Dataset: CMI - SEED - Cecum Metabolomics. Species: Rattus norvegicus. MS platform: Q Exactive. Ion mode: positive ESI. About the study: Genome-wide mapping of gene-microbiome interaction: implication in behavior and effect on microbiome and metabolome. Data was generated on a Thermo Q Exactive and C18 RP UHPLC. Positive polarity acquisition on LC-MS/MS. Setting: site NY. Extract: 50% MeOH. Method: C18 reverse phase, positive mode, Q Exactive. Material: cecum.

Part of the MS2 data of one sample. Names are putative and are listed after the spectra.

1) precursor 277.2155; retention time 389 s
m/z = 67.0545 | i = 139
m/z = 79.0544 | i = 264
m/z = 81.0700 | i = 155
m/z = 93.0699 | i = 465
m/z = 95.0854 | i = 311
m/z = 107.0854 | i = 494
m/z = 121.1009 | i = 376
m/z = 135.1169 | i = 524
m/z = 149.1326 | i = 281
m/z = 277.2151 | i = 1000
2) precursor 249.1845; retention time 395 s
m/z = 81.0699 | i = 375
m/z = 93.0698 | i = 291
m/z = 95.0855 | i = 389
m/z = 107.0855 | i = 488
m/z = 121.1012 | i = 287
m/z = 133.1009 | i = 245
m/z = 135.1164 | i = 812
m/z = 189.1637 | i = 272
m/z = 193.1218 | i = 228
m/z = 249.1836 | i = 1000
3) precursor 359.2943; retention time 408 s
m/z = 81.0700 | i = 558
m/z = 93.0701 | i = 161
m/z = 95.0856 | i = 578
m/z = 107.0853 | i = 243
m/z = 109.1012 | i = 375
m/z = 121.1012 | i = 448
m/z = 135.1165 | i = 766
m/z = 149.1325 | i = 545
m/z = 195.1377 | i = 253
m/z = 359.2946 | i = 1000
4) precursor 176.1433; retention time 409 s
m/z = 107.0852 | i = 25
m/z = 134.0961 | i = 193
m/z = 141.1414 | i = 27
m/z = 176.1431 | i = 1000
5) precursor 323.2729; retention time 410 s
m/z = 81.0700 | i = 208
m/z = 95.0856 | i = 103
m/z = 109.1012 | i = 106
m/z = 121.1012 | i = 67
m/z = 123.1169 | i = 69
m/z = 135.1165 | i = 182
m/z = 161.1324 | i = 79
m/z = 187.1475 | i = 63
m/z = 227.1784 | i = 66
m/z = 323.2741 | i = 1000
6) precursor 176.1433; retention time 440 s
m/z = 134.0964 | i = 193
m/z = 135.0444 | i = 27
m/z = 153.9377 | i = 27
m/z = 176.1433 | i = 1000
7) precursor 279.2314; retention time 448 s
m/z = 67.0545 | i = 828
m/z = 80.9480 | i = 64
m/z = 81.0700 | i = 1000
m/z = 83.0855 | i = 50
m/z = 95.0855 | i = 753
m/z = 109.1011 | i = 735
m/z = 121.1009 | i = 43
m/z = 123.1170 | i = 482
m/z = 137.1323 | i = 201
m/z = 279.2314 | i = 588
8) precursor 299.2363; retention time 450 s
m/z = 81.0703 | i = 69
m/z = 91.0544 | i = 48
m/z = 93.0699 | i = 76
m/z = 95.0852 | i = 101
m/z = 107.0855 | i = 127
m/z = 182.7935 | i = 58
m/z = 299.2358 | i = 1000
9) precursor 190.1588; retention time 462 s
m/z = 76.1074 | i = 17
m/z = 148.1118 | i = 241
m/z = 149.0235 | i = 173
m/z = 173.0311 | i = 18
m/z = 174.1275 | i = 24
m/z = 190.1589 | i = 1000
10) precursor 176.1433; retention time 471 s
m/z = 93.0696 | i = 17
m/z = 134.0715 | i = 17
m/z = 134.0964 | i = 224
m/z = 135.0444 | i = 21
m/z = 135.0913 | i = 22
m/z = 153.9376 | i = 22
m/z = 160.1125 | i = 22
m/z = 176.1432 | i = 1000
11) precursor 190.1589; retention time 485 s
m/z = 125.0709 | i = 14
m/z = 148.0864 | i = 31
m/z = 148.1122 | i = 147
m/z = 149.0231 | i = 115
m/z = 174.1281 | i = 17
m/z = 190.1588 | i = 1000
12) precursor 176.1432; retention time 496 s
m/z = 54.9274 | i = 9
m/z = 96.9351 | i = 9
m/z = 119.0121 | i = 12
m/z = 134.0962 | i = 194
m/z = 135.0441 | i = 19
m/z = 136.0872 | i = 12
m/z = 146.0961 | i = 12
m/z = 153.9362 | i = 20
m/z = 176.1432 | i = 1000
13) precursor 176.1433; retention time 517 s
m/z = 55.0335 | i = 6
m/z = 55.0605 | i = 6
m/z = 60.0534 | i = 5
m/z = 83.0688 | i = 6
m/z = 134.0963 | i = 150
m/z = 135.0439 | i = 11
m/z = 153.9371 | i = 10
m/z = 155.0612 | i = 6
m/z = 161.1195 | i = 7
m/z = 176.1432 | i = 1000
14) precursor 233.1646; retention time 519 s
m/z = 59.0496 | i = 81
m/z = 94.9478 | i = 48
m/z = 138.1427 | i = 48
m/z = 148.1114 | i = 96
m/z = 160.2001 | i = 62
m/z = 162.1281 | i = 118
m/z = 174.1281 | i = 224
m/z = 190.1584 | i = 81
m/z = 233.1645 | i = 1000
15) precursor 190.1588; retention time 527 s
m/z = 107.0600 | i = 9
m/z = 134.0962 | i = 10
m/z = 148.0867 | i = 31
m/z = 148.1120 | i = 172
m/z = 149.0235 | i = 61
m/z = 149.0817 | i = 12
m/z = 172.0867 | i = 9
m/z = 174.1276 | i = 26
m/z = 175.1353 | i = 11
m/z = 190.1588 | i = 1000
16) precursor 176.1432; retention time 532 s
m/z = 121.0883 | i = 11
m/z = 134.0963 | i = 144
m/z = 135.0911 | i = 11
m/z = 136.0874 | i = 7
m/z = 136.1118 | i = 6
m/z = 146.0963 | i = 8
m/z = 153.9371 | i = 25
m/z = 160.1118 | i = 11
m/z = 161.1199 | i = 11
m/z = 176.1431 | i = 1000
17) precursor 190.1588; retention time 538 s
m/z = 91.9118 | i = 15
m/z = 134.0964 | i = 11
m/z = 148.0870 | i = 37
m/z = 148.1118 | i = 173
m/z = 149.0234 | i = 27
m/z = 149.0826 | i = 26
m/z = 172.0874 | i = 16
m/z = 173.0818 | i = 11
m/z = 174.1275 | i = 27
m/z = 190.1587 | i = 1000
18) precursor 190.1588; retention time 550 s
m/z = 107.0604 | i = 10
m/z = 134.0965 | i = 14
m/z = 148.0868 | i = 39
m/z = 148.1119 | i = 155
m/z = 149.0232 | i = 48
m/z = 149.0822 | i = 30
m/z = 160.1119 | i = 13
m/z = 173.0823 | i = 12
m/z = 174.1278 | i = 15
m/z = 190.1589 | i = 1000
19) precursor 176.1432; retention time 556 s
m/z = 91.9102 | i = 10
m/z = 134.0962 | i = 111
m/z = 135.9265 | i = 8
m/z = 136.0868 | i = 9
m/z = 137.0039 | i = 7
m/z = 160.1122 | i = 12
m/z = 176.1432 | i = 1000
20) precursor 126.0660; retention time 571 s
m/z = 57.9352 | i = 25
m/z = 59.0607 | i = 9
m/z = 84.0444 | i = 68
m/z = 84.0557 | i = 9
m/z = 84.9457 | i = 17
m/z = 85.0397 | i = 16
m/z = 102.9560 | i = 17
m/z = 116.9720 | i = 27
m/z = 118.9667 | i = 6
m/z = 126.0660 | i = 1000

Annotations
1 (277.2155): Composition C18H29O2+; not identified further.
Annotated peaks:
- 67.0545 = C5H7+
- 79.0544 = C6H7+
- 81.0700 = C6H9+
- 93.0699 = C7H9+
- 95.0854 = C7H11+
- 107.0854 = C8H11+
- 121.1009 = C9H13+
- 135.1169 = C10H15+
- 149.1326 = C11H17+
- 277.2151 = C18H29O2+ (precursor)
2 (249.1845): Composition C16H25O2+; not identified further. Confidence 1.00.
Annotated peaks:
- 81.0699 = C6H9+
- 93.0698 = C7H9+
- 95.0855 = C7H11+
- 107.0855 = C8H11+
- 121.1012 = C9H13+
- 133.1009 = C10H13+
- 135.1164 = C10H15+
- 189.1637 = C14H21+
- 193.1218 = C12H17O2+
- 249.1836 = C16H25O2+ (precursor)
3 (359.2943): Composition C24H39O2+; not identified further. Likely class: Steroids and steroid derivatives.
Annotated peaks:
- 81.0700 = C6H9+
- 93.0701 = C7H9+
- 95.0856 = C7H11+
- 107.0853 = C8H11+
- 109.1012 = C8H13+
- 121.1012 = C9H13+
- 135.1165 = C10H15+
- 149.1325 = C11H17+
- 195.1377 = C12H19O2+
- 359.2946 = C24H39O2+ (precursor)
4 (176.1433): Composition C12H18N+; not identified further. Confidence 0.97.
Annotated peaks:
- 107.0852 = C8H11+
- 134.0961 = C9H12N+
- 176.1431 = C12H18N+ (precursor)
5 (323.2729): Ion formula probably C24H35+.
Annotated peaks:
- 81.0700 = C6H9+
- 95.0856 = C7H11+
- 109.1012 = C8H13+
- 121.1012 = C9H13+
- 123.1169 = C9H15+
- 135.1165 = C10H15+
- 161.1324 = C12H17+
- 187.1475 = C14H19+
- 227.1784 = C17H23+
- 323.2741 = C24H35+ (precursor)
6 (176.1433): Composition C12H18N+; not identified further.
Annotated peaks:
- 134.0964 = C9H12N+
- 176.1433 = C12H18N+ (precursor)
7 (279.2314): Composition C18H31O2+; not identified further. Likely class: Fatty Acyls. Confidence 1.00.
Annotated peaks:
- 67.0545 = C5H7+
- 81.0700 = C6H9+
- 83.0855 = C6H11+
- 95.0855 = C7H11+
- 109.1011 = C8H13+
- 121.1009 = C9H13+
- 123.1170 = C9H15+
- 137.1323 = C10H17+
- 279.2314 = C18H31O2+ (precursor)
8 (299.2363): Composition C21H31O+; not identified further.
Annotated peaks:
- 81.0703 = C6H9+
- 91.0544 = C7H7+
- 93.0699 = C7H9+
- 95.0852 = C7H11+
- 107.0855 = C8H11+
- 299.2358 = C21H31O+ (precursor)
9 (190.1588): Composition C13H20N+; not identified further. Confidence 1.00.
Annotated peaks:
- 148.1118 = C10H14N+
- 174.1275 = C12H16N+
- 190.1589 = C13H20N+ (precursor)
Ranked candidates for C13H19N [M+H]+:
- 3,3-dimethyl-6-propan-2-yl-1,2-dihydroindole, CC(C)c1ccc2c(c1)NCC2(C)C, p=0.04
- 2-methyl-8-propan-2-yl-1,2,3,4-tetrahydroquinoline, CC1CCc2cccc(C(C)C)c2N1, p=0.04
- 3,3-dimethyl-7-propan-2-yl-1,2-dihydroindole, CC(C)c1cccc2c1NCC2(C)C, p=0.04
- something else, p=0.88
10 (176.1433): Composition C12H18N+; not identified further.
Annotated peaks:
- 93.0696 = C7H9+
- 134.0964 = C9H12N+
- 160.1125 = C11H14N+
- 176.1432 = C12H18N+ (precursor)
11 (190.1589): Composition C13H20N+; not identified further.
Annotated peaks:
- 148.1122 = C10H14N+
- 174.1281 = C12H16N+
- 190.1588 = C13H20N+ (precursor)
Ranked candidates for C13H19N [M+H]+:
- 3,3-dimethyl-6-propan-2-yl-1,2-dihydroindole, CC(C)c1ccc2c(c1)NCC2(C)C, p=0.04
- 2-methyl-8-propan-2-yl-1,2,3,4-tetrahydroquinoline, CC1CCc2cccc(C(C)C)c2N1, p=0.04
- 3,3-dimethyl-7-propan-2-yl-1,2-dihydroindole, CC(C)c1cccc2c1NCC2(C)C, p=0.04
- something else, p=0.88
12 (176.1432): Composition C12H18N+; not identified further.
Annotated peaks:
- 134.0962 = C9H12N+
- 146.0961 = C10H12N+
- 176.1432 = C12H18N+ (precursor)
13 (176.1433): Composition C12H18N+; not identified further. Confidence 0.99.
Annotated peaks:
- 134.0963 = C9H12N+
- 176.1432 = C12H18N+ (precursor)
14 (233.1646): Composition C14H21N2O+; not identified further.
Annotated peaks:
- 59.0496 = C3H7O+
- 148.1114 = C10H14N+
- 162.1281 = C11H16N+
- 174.1281 = C12H16N+
- 190.1584 = C13H20N+
- 233.1645 = C14H21N2O+ (precursor)
15 (190.1588): Composition C13H20N+; not identified further. Confidence 1.00.
Annotated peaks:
- 134.0962 = C9H12N+
- 148.1120 = C10H14N+
- 174.1276 = C12H16N+
- 190.1588 = C13H20N+ (precursor)
16 (176.1432): Composition C12H18N+; not identified further. Confidence 1.00.
Annotated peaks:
- 134.0963 = C9H12N+
- 136.1118 = C9H14N+
- 146.0963 = C10H12N+
- 160.1118 = C11H14N+
- 176.1431 = C12H18N+ (precursor)
17 (190.1588): Composition C13H20N+; not identified further.
Annotated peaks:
- 134.0964 = C9H12N+
- 148.1118 = C10H14N+
- 174.1275 = C12H16N+
- 190.1587 = C13H20N+ (precursor)
18 (190.1588): Composition C13H20N+; not identified further. Confidence 1.00.
Annotated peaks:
- 134.0965 = C9H12N+
- 148.1119 = C10H14N+
- 160.1119 = C11H14N+
- 174.1278 = C12H16N+
- 190.1589 = C13H20N+ (precursor)
Ranked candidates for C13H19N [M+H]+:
- 3,3-dimethyl-6-propan-2-yl-1,2-dihydroindole, CC(C)c1ccc2c(c1)NCC2(C)C, p=0.04
- 2-methyl-8-propan-2-yl-1,2,3,4-tetrahydroquinoline, CC1CCc2cccc(C(C)C)c2N1, p=0.04
- 3,3-dimethyl-7-propan-2-yl-1,2-dihydroindole, CC(C)c1cccc2c1NCC2(C)C, p=0.04
- something else, p=0.88
19 (176.1432): Composition C12H18N+; not identified further. Confidence 1.00.
Annotated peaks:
- 134.0962 = C9H12N+
- 160.1122 = C11H14N+
- 176.1432 = C12H18N+ (precursor)
20 (126.0660): Likely formula C5H7N3O ([M+H]+, ion C5H8N3O+). Confidence 0.98.
Annotated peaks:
- 59.0607 = C2H7N2+
- 84.0444 = C4H6NO+
- 84.0557 = C3H6N3+
- 85.0397 = C3H5N2O+
- 126.0660 = C5H8N3O+ (precursor)
Ranked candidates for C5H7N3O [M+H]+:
- 2-amino-4-hydroxy-6-methylpyrimidine, Cc1cc(O)nc(N)n1, p=0.48
- something else, p=0.52
